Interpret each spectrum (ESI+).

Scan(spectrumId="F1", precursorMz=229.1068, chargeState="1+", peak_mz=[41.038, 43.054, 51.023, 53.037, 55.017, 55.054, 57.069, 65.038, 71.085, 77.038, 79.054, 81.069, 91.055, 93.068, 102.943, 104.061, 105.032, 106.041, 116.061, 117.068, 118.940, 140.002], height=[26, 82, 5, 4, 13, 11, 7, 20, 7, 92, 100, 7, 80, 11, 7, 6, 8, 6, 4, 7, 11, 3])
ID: Likely formula C11H16O5 ([M+H]+, ion C11H17O5+). Estimated probability 0.93. RT = 262 s.
Fragment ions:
  m/z 91.055 C7H7+ (loss of C4H10O5)
  m/z 81.069 C6H9+ (loss of C5H8O5)
  m/z 79.054 C6H7+ (loss of C5H10O5)
  m/z 77.038 C6H5+ (loss of C5H12O5)
  m/z 71.085 C5H11+ (loss of C6H6O5)
  m/z 65.038 C5H5+ (loss of C6H12O5)
  m/z 57.069 C4H9+ (loss of C7H8O5)
  m/z 55.054 C4H7+ (loss of C7H10O5)
  m/z 55.017 C3H3O+ (loss of C8H14O4)
  m/z 51.023 C4H3+ (loss of C7H14O5)
  m/z 43.054 C3H7+ (loss of C8H10O5)
  m/z 41.038 C3H5+ (loss of C8H12O5)

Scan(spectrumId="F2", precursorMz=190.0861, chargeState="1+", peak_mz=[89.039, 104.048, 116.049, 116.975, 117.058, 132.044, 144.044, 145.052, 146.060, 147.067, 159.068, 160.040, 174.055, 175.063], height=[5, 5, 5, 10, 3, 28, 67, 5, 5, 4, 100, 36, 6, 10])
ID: Composition C11H12NO2+; not identified further. Estimated probability 0.99. RT = 270 s.
Fragment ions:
  m/z 174.055 C10H8NO2+ (loss of CH4)
  m/z 160.040 C9H6NO2+ (loss of C2H6)
  m/z 159.068 C10H9NO+•
  m/z 146.060 C9H8NO+ (loss of C2H4O)
  m/z 144.044 C9H6NO+ (loss of C2H6O)
  m/z 132.044 C8H6NO+ (loss of C3H6O)
  m/z 116.049 C8H6N+ (loss of C3H6O2)
  m/z 104.048 C7H6N+ (loss of C4H6O2)
  m/z 89.039 C7H5+ (loss of C4H7NO2)

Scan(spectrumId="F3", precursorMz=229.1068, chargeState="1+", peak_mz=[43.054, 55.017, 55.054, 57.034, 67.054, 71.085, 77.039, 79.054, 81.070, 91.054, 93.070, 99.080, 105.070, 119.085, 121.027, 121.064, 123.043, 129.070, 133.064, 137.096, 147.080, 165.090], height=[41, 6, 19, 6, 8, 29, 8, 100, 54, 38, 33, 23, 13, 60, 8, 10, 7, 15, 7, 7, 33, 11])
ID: Likely formula C11H16O5 ([M+H]+, ion C11H17O5+). Estimated probability 0.97. RT = 258 s.
Fragment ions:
  m/z 165.090 C10H13O2+ (loss of CH2O2 + H2O)
  m/z 147.080 C10H11O+ (loss of CH6O4)
  m/z 137.096 C9H13O+ (loss of C2H4O4)
  m/z 133.064 C9H9O+ (loss of C2H8O4)
  m/z 129.070 C10H9+ (loss of CH8O5)
  m/z 123.043 C7H7O2+ (loss of C4H10O3)
  m/z 121.064 C8H9O+ (loss of C3H8O4)
  m/z 121.027 C7H5O2+ (loss of C4H12O3)
  m/z 119.085 C9H11+ (loss of C2H6O5)
  m/z 105.070 C8H9+ (loss of C3H8O5)
  m/z 99.080 C6H11O+ (loss of C5H6O4)
  m/z 93.070 C7H9+ (loss of C4H8O5)
  m/z 91.054 C7H7+ (loss of C4H10O5)
  m/z 81.070 C6H9+ (loss of C5H8O5)
  m/z 79.054 C6H7+ (loss of C5H10O5)
  m/z 77.039 C6H5+ (loss of C5H12O5)
  m/z 71.085 C5H11+ (loss of C6H6O5)
  m/z 67.054 C5H7+ (loss of C6H10O5)
  m/z 57.034 C3H5O+ (loss of C8H12O4)
  m/z 55.054 C4H7+ (loss of C7H10O5)
  m/z 55.017 C3H3O+ (loss of C8H14O4)
  m/z 43.054 C3H7+ (loss of C8H10O5)

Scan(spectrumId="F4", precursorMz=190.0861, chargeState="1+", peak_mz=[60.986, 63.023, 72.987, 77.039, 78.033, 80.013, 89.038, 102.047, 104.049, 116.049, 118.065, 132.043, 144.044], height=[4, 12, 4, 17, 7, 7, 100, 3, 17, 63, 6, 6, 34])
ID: Composition C11H12NO2+; not identified further. Estimated probability 1.00. RT = 268 s.
Fragment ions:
  m/z 144.044 C9H6NO+ (loss of C2H6O)
  m/z 132.043 C8H6NO+ (loss of C3H6O)
  m/z 118.065 C8H8N+ (loss of C3H4O2)
  m/z 116.049 C8H6N+ (loss of C3H6O2)
  m/z 104.049 C7H6N+ (loss of C4H6O2)
  m/z 89.038 C7H5+ (loss of C4H7NO2)
  m/z 80.013 C4H2NO+ (loss of C7H10O)
  m/z 78.033 C5H4N+ (loss of C6H8O2)
  m/z 77.039 C6H5+ (loss of C5H7NO2)
  m/z 63.023 C5H3+ (loss of C6H9NO2)

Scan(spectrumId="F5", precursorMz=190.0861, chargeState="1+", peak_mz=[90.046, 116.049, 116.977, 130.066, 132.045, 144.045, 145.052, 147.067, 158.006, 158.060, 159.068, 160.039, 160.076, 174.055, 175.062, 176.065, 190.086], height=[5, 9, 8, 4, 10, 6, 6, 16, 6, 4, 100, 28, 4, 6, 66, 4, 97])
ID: Composition C11H12NO2+; not identified further. Estimated probability 0.99. RT = 267 s.
Fragment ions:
  m/z 190.086 C11H12NO2+ precursor
  m/z 175.062 C10H9NO2+•
  m/z 174.055 C10H8NO2+ (loss of CH4)
  m/z 160.076 C10H10NO+ (loss of CH2O)
  m/z 160.039 C9H6NO2+ (loss of C2H6)
  m/z 159.068 C10H9NO+•
  m/z 158.060 C10H8NO+ (loss of CH4O)
  m/z 147.067 C9H9NO+•
  m/z 144.045 C9H6NO+ (loss of C2H6O)
  m/z 130.066 C9H8N+ (loss of C2H4O2)
  m/z 116.049 C8H6N+ (loss of C3H6O2)

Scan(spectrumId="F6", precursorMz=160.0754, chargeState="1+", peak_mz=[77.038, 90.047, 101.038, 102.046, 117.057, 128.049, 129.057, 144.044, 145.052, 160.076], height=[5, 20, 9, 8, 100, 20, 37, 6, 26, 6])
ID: Composition C10H10NO+; not identified further. May be an in-source fragment. Estimated probability 1.00. RT = 269 s.
Fragment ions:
  m/z 160.076 C10H10NO+ precursor
  m/z 145.052 C9H7NO+•
  m/z 144.044 C9H6NO+ (loss of CH4)
  m/z 129.057 C9H7N+•
  m/z 128.049 C9H6N+ (loss of CH4O)
  m/z 117.057 C8H7N+•
  m/z 101.038 C8H5+ (loss of C2H5NO)
  m/z 90.047 C7H6+•
  m/z 77.038 C6H5+ (loss of C4H5NO)

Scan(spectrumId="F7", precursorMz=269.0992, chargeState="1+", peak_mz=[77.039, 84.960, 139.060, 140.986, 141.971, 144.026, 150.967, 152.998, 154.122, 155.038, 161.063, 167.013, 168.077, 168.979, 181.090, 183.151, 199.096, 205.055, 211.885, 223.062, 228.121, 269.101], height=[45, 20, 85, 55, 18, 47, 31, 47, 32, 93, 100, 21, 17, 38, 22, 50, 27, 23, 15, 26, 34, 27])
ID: Unknown. RT = 261 s

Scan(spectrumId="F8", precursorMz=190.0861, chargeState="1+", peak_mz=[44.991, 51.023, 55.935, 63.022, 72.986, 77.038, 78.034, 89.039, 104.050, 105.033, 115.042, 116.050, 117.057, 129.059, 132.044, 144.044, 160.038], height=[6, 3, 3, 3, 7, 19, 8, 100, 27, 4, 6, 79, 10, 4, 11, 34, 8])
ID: Composition C11H12NO2+; not identified further. Estimated probability 1.00. RT = 268 s.
Fragment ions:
  m/z 160.038 C9H6NO2+ (loss of C2H6)
  m/z 144.044 C9H6NO+ (loss of C2H6O)
  m/z 132.044 C8H6NO+ (loss of C3H6O)
  m/z 116.050 C8H6N+ (loss of C3H6O2)
  m/z 105.033 C7H5O+ (loss of C4H7NO)
  m/z 104.050 C7H6N+ (loss of C4H6O2)
  m/z 89.039 C7H5+ (loss of C4H7NO2)
  m/z 78.034 C5H4N+ (loss of C6H8O2)
  m/z 77.038 C6H5+ (loss of C5H7NO2)

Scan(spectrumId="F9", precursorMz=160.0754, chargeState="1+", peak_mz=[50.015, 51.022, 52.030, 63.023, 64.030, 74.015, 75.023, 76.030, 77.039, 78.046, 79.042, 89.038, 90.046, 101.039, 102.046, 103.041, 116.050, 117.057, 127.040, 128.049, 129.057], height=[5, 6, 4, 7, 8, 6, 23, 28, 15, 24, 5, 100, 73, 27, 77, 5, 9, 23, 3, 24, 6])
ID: Composition C10H10NO+; not identified further. May be an in-source fragment. Estimated probability 1.00. RT = 269 s.
Fragment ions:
  m/z 128.049 C9H6N+ (loss of CH4O)
  m/z 117.057 C8H7N+•
  m/z 116.050 C8H6N+ (loss of C2H4O)
  m/z 102.046 C8H6+•
  m/z 101.039 C8H5+ (loss of C2H5NO)
  m/z 90.046 C7H6+•
  m/z 89.038 C7H5+ (loss of C3H5NO)
  m/z 78.046 C6H6+•
  m/z 77.039 C6H5+ (loss of C4H5NO)
  m/z 76.030 C6H4+•
  m/z 63.023 C5H3+ (loss of C5H7NO)
  m/z 51.022 C4H3+ (loss of C6H7NO)

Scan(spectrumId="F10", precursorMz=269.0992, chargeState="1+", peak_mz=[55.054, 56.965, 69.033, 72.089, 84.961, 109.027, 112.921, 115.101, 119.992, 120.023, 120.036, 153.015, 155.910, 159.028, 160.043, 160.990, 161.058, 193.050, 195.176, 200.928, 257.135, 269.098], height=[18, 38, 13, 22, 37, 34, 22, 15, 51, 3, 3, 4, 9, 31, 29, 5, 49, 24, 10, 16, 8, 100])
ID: No annotation. RT = 258 s

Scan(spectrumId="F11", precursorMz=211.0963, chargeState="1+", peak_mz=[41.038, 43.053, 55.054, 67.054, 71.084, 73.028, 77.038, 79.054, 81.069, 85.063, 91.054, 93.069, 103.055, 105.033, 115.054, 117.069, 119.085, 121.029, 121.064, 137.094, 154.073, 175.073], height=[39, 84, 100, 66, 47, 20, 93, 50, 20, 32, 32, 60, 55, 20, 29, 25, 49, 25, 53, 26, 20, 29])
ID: Best formula C11H14O4 as [M+H]+; not identified further. RT = 259 s.
Fragment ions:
  m/z 121.064 C8H9O+ (loss of C3H6O3)
  m/z 121.029 C7H5O2+ (loss of C4H10O2)
  m/z 119.085 C9H11+ (loss of C2H4O4)
  m/z 117.069 C9H9+ (loss of C2H6O4)
  m/z 115.054 C9H7+ (loss of C2H8O4)
  m/z 105.033 C7H5O+ (loss of C4H10O3)
  m/z 103.055 C8H7+ (loss of C3H8O4)
  m/z 93.069 C7H9+ (loss of C4H6O4)
  m/z 91.054 C7H7+ (loss of C4H8O4)
  m/z 81.069 C6H9+ (loss of C5H6O4)
  m/z 79.054 C6H7+ (loss of C5H8O4)
  m/z 77.038 C6H5+ (loss of C5H10O4)
  m/z 73.028 C3H5O2+ (loss of C8H10O2)
  m/z 71.084 C5H11+ (loss of C6H4O4)
  m/z 67.054 C5H7+ (loss of C6H8O4)
  m/z 55.054 C4H7+ (loss of C7H8O4)
  m/z 43.053 C3H7+ (loss of C8H8O4)
  m/z 41.038 C3H5+ (loss of C8H10O4)

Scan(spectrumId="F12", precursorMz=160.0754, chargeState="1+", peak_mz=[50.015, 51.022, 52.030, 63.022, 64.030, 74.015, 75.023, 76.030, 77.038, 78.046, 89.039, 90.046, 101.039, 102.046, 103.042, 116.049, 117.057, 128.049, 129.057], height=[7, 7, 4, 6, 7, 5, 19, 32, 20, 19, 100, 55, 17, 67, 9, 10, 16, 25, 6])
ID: Composition C10H10NO+; not identified further. May be an in-source fragment. Estimated probability 1.00. RT = 270 s.
Fragment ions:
  m/z 128.049 C9H6N+ (loss of CH4O)
  m/z 117.057 C8H7N+•
  m/z 116.049 C8H6N+ (loss of C2H4O)
  m/z 102.046 C8H6+•
  m/z 101.039 C8H5+ (loss of C2H5NO)
  m/z 90.046 C7H6+•
  m/z 89.039 C7H5+ (loss of C3H5NO)
  m/z 78.046 C6H6+•
  m/z 77.038 C6H5+ (loss of C4H5NO)
  m/z 76.030 C6H4+•
  m/z 63.022 C5H3+ (loss of C5H7NO)
  m/z 51.022 C4H3+ (loss of C6H7NO)

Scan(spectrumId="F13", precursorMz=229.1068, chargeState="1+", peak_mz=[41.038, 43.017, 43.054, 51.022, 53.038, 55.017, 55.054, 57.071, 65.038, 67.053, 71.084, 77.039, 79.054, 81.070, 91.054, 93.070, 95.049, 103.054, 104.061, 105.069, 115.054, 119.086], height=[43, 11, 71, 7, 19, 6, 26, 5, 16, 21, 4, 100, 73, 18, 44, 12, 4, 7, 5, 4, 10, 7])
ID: Likely formula C11H16O5 ([M+H]+, ion C11H17O5+). Estimated probability 0.94. RT = 258 s.
Fragment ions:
  m/z 115.054 C9H7+ (loss of C2H10O5)
  m/z 105.069 C8H9+ (loss of C3H8O5)
  m/z 103.054 C8H7+ (loss of C3H10O5)
  m/z 95.049 C6H7O+ (loss of C5H10O4)
  m/z 93.070 C7H9+ (loss of C4H8O5)
  m/z 91.054 C7H7+ (loss of C4H10O5)
  m/z 81.070 C6H9+ (loss of C5H8O5)
  m/z 79.054 C6H7+ (loss of C5H10O5)
  m/z 77.039 C6H5+ (loss of C5H12O5)
  m/z 71.084 C5H11+ (loss of C6H6O5)
  m/z 67.053 C5H7+ (loss of C6H10O5)
  m/z 65.038 C5H5+ (loss of C6H12O5)
  m/z 57.071 C4H9+ (loss of C7H8O5)
  m/z 55.054 C4H7+ (loss of C7H10O5)
  m/z 55.017 C3H3O+ (loss of C8H14O4)
  m/z 53.038 C4H5+ (loss of C7H12O5)
  m/z 51.022 C4H3+ (loss of C7H14O5)
  m/z 43.054 C3H7+ (loss of C8H10O5)
  m/z 43.017 C2H3O+ (loss of C9H14O4)
  m/z 41.038 C3H5+ (loss of C8H12O5)

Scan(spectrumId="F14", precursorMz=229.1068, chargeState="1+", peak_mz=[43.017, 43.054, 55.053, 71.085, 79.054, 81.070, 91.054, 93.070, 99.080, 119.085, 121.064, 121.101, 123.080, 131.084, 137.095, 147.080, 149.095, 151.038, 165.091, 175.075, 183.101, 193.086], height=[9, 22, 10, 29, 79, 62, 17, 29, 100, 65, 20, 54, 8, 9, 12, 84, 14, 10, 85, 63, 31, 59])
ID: Likely formula C11H16O5 ([M+H]+, ion C11H17O5+). Estimated probability 0.98. RT = 257 s.
Fragment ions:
  m/z 193.086 C11H13O3+ (loss of 2 H2O)
  m/z 183.101 C10H15O3+ (loss of CH2O2)
  m/z 175.075 C11H11O2+ (loss of 3 H2O)
  m/z 165.091 C10H13O2+ (loss of CH2O2 + H2O)
  m/z 151.038 C8H7O3+ (loss of C3H10O2)
  m/z 149.095 C10H13O+ (loss of CH4O4)
  m/z 147.080 C10H11O+ (loss of CH6O4)
  m/z 137.095 C9H13O+ (loss of C2H4O4)
  m/z 131.084 C10H11+ (loss of CH6O5)
  m/z 123.080 C8H11O+ (loss of C3H6O4)
  m/z 121.101 C9H13+ (loss of C2H4O5)
  m/z 121.064 C8H9O+ (loss of C3H8O4)
  m/z 119.085 C9H11+ (loss of C2H6O5)
  m/z 99.080 C6H11O+ (loss of C5H6O4)
  m/z 93.070 C7H9+ (loss of C4H8O5)
  m/z 91.054 C7H7+ (loss of C4H10O5)
  m/z 81.070 C6H9+ (loss of C5H8O5)
  m/z 79.054 C6H7+ (loss of C5H10O5)
  m/z 71.085 C5H11+ (loss of C6H6O5)
  m/z 55.053 C4H7+ (loss of C7H10O5)
  m/z 43.054 C3H7+ (loss of C8H10O5)
  m/z 43.017 C2H3O+ (loss of C9H14O4)

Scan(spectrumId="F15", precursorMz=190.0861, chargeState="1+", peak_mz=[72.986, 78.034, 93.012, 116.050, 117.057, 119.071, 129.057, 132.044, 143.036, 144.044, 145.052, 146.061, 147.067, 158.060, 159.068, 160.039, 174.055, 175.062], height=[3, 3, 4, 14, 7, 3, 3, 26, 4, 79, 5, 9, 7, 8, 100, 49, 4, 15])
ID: Composition C11H12NO2+; not identified further. Estimated probability 0.99. RT = 268 s.
Fragment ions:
  m/z 175.062 C10H9NO2+•
  m/z 160.039 C9H6NO2+ (loss of C2H6)
  m/z 159.068 C10H9NO+•
  m/z 158.060 C10H8NO+ (loss of CH4O)
  m/z 146.061 C9H8NO+ (loss of C2H4O)
  m/z 144.044 C9H6NO+ (loss of C2H6O)
  m/z 132.044 C8H6NO+ (loss of C3H6O)
  m/z 116.050 C8H6N+ (loss of C3H6O2)

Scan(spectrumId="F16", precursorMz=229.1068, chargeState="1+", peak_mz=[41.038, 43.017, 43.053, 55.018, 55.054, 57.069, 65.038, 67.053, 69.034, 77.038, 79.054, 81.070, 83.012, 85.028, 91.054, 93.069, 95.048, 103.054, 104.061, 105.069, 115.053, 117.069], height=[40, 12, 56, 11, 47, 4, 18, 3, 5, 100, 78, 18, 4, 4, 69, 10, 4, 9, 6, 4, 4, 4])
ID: Likely formula C11H16O5 ([M+H]+, ion C11H17O5+). Estimated probability 0.95. RT = 257 s.
Fragment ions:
  m/z 117.069 C9H9+ (loss of C2H8O5)
  m/z 105.069 C8H9+ (loss of C3H8O5)
  m/z 103.054 C8H7+ (loss of C3H10O5)
  m/z 93.069 C7H9+ (loss of C4H8O5)
  m/z 91.054 C7H7+ (loss of C4H10O5)
  m/z 83.012 C4H3O2+ (loss of C7H14O3)
  m/z 81.070 C6H9+ (loss of C5H8O5)
  m/z 79.054 C6H7+ (loss of C5H10O5)
  m/z 77.038 C6H5+ (loss of C5H12O5)
  m/z 69.034 C4H5O+ (loss of C7H12O4)
  m/z 65.038 C5H5+ (loss of C6H12O5)
  m/z 57.069 C4H9+ (loss of C7H8O5)
  m/z 55.054 C4H7+ (loss of C7H10O5)
  m/z 55.018 C3H3O+ (loss of C8H14O4)
  m/z 43.053 C3H7+ (loss of C8H10O5)
  m/z 43.017 C2H3O+ (loss of C9H14O4)
  m/z 41.038 C3H5+ (loss of C8H12O5)

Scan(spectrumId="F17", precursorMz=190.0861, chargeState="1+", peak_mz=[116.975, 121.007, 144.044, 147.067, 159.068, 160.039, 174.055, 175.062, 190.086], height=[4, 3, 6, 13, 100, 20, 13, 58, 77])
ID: Composition C11H12NO2+; not identified further. Estimated probability 0.99. RT = 268 s.
Fragment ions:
  m/z 190.086 C11H12NO2+ precursor
  m/z 175.062 C10H9NO2+•
  m/z 174.055 C10H8NO2+ (loss of CH4)
  m/z 160.039 C9H6NO2+ (loss of C2H6)
  m/z 159.068 C10H9NO+•
  m/z 147.067 C9H9NO+•
  m/z 144.044 C9H6NO+ (loss of C2H6O)

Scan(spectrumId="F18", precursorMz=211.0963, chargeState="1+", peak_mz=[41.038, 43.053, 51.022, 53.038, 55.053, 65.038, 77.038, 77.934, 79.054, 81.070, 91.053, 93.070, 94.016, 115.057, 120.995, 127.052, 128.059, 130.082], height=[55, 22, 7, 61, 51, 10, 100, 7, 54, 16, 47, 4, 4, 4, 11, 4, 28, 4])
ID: Likely formula C11H14O4 ([M+H]+, ion C11H15O4+). Estimated probability 0.93. RT = 258 s.
Fragment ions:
  m/z 81.070 C6H9+ (loss of C5H6O4)
  m/z 79.054 C6H7+ (loss of C5H8O4)
  m/z 77.038 C6H5+ (loss of C5H10O4)
  m/z 65.038 C5H5+ (loss of C6H10O4)
  m/z 55.053 C4H7+ (loss of C7H8O4)
  m/z 53.038 C4H5+ (loss of C7H10O4)
  m/z 51.022 C4H3+ (loss of C7H12O4)
  m/z 41.038 C3H5+ (loss of C8H10O4)

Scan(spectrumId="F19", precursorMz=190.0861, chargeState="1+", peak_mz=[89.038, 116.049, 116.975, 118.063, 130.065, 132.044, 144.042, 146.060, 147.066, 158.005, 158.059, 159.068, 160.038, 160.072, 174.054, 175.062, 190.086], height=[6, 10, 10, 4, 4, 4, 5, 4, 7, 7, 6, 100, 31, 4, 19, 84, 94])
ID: Composition C11H12NO2+; not identified further. Estimated probability 0.99. RT = 270 s.
Fragment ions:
  m/z 190.086 C11H12NO2+ precursor
  m/z 175.062 C10H9NO2+•
  m/z 174.054 C10H8NO2+ (loss of CH4)
  m/z 160.038 C9H6NO2+ (loss of C2H6)
  m/z 159.068 C10H9NO+•
  m/z 158.059 C10H8NO+ (loss of CH4O)
  m/z 146.060 C9H8NO+ (loss of C2H4O)
  m/z 130.065 C9H8N+ (loss of C2H4O2)
  m/z 116.049 C8H6N+ (loss of C3H6O2)
  m/z 89.038 C7H5+ (loss of C4H7NO2)

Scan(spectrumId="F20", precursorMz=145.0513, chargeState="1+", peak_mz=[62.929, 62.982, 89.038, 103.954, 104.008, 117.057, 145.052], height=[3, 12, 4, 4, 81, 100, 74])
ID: Unknown. RT = 271 s

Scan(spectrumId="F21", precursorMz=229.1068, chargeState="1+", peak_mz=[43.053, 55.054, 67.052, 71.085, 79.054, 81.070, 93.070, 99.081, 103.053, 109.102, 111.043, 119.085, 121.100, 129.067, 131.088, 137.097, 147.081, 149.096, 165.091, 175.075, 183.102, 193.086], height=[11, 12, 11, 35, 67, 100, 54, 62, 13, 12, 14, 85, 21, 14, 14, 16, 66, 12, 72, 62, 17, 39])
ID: Likely formula C11H16O5 ([M+H]+, ion C11H17O5+). Estimated probability 0.97. RT = 262 s.
Fragment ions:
  m/z 193.086 C11H13O3+ (loss of 2 H2O)
  m/z 183.102 C10H15O3+ (loss of CH2O2)
  m/z 175.075 C11H11O2+ (loss of 3 H2O)
  m/z 165.091 C10H13O2+ (loss of CH2O2 + H2O)
  m/z 149.096 C10H13O+ (loss of CH4O4)
  m/z 147.081 C10H11O+ (loss of CH6O4)
  m/z 121.100 C9H13+ (loss of C2H4O5)
  m/z 119.085 C9H11+ (loss of C2H6O5)
  m/z 111.043 C6H7O2+ (loss of C5H10O3)
  m/z 109.102 C8H13+ (loss of C3H4O5)
  m/z 103.053 C8H7+ (loss of C3H10O5)
  m/z 99.081 C6H11O+ (loss of C5H6O4)
  m/z 93.070 C7H9+ (loss of C4H8O5)
  m/z 81.070 C6H9+ (loss of C5H8O5)
  m/z 79.054 C6H7+ (loss of C5H10O5)
  m/z 71.085 C5H11+ (loss of C6H6O5)
  m/z 55.054 C4H7+ (loss of C7H10O5)
  m/z 43.053 C3H7+ (loss of C8H10O5)

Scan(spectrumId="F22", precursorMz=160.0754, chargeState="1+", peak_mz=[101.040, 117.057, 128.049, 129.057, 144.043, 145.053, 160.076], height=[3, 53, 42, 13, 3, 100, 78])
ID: Composition C10H10NO+; not identified further. May be an in-source fragment. Estimated probability 0.99. RT = 269 s.
Fragment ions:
  m/z 160.076 C10H10NO+ precursor
  m/z 145.053 C9H7NO+•
  m/z 129.057 C9H7N+•
  m/z 128.049 C9H6N+ (loss of CH4O)
  m/z 117.057 C8H7N+•

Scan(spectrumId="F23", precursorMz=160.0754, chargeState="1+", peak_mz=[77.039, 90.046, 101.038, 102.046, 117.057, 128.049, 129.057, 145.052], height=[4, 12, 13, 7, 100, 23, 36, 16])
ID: Composition C10H10NO+; not identified further. May be an in-source fragment. Estimated probability 1.00. RT = 269 s.
Fragment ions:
  m/z 145.052 C9H7NO+•
  m/z 129.057 C9H7N+•
  m/z 128.049 C9H6N+ (loss of CH4O)
  m/z 117.057 C8H7N+•
  m/z 101.038 C8H5+ (loss of C2H5NO)
  m/z 90.046 C7H6+•
  m/z 77.039 C6H5+ (loss of C4H5NO)

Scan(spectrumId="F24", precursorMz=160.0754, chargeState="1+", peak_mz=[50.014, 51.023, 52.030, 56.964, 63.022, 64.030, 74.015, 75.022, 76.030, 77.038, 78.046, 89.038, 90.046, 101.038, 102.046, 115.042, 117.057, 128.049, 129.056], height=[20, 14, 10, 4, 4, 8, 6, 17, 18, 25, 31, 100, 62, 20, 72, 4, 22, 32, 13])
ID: Composition C10H10NO+; not identified further. Estimated probability 1.00. RT = 256 s.
Ranked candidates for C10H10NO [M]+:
  1-methoxyquinolin-1-ium, CO[n+]1cccc2ccccc21 (0.08)
  2-methoxyisoquinolin-2-ium, CO[n+]1ccc2ccccc2c1 (0.04)
  something else (0.88)
Fragment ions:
  m/z 128.049 C9H6N+ (loss of CH4O)
  m/z 117.057 C8H7N+•
  m/z 102.046 C8H6+•
  m/z 101.038 C8H5+ (loss of C2H5NO)
  m/z 90.046 C7H6+•
  m/z 89.038 C7H5+ (loss of C3H5NO)
  m/z 78.046 C6H6+•
  m/z 77.038 C6H5+ (loss of C4H5NO)
  m/z 76.030 C6H4+•
  m/z 63.022 C5H3+ (loss of C5H7NO)
  m/z 51.023 C4H3+ (loss of C6H7NO)
  m/z 50.014 C4H2+•

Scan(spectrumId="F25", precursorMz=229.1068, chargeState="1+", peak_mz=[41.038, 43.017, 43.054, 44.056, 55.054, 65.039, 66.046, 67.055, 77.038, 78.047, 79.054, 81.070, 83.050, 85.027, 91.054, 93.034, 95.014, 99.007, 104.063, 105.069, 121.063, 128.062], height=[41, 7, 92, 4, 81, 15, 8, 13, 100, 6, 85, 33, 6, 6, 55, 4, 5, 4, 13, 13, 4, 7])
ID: Likely formula C11H16O5 ([M+H]+, ion C11H17O5+). Estimated probability 0.94. RT = 261 s.
Fragment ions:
  m/z 105.069 C8H9+ (loss of C3H8O5)
  m/z 104.063 C8H8+•
  m/z 99.007 C4H3O3+ (loss of C7H14O2)
  m/z 95.014 C5H3O2+ (loss of C6H14O3)
  m/z 93.034 C6H5O+ (loss of C5H12O4)
  m/z 91.054 C7H7+ (loss of C4H10O5)
  m/z 85.027 C4H5O2+ (loss of C7H12O3)
  m/z 83.050 C5H7O+ (loss of C6H10O4)
  m/z 81.070 C6H9+ (loss of C5H8O5)
  m/z 79.054 C6H7+ (loss of C5H10O5)
  m/z 77.038 C6H5+ (loss of C5H12O5)
  m/z 67.055 C5H7+ (loss of C6H10O5)
  m/z 65.039 C5H5+ (loss of C6H12O5)
  m/z 55.054 C4H7+ (loss of C7H10O5)
  m/z 43.054 C3H7+ (loss of C8H10O5)
  m/z 43.017 C2H3O+ (loss of C9H14O4)
  m/z 41.038 C3H5+ (loss of C8H12O5)

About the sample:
Organism or sample type: Aspergillus section Flavi
Acquired on: Agilent Quadrupole Time-of-Flight LC/MS
Extract: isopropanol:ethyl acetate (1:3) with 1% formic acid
Medium: Czapek yeast agar (CYA)
Time: 7 days
Material: agar culture plugs
Data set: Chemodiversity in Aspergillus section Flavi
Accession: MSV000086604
